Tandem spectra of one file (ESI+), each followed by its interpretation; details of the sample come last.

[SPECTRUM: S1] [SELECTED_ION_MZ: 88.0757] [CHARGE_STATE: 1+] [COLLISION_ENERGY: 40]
	88.0757|100 [precursor]
	70.0652|20 [C4H8N+]
	56.9651|15
	79.0179|4
	70.0127|1
	86.0600|1
	71.0685|1
	70.9419|1
Annotation: C4H10NO+; most likely C4H9NO as [M+H]+. No structure assigned. (p = 0.98). Eluted at 0.5 min.
Structure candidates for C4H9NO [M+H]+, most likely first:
- 22% Morpholine, C1COCCN1
- 10% 2-(1-Aziridinyl)ethanol, OCCN1CC1
- 10% Dimethylacetamide, CC(=O)N(C)C
- 4% 1-hydroxypyrrolidine, ON1CCCC1
- 54% none of these

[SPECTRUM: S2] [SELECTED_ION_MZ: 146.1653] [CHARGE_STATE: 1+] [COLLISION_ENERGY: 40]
	72.0809|100 [C4H10N+ (piece *CCCCN)]
	84.0809|32
	112.1121|22
	73.0842|21
	129.1387|12 [C7H17N2+]
	130.0865|10
	146.1653|8 [precursor]
	113.1156|8
	75.0918|7 [C3H11N2+]
	58.0655|6 [C3H8N+]
	85.0841|5
	130.1422|5
Annotation: Putatively spermidine (C7H19N3, [M+H]+): NCCCCNCCCN. (Organonitrogen compounds). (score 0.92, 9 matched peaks). Eluted at 0.8 min.

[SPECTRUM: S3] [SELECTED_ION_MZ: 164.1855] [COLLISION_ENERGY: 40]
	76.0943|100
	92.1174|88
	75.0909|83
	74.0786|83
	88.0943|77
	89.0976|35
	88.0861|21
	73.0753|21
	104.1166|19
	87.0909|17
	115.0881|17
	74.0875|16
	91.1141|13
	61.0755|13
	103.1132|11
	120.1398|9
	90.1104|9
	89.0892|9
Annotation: Not annotated. Eluted at 0.9 min.

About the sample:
Species: Caenorhabditis elegans
Method: positive mode
Treatment: heat shock
Extract: Unfractionated
Project: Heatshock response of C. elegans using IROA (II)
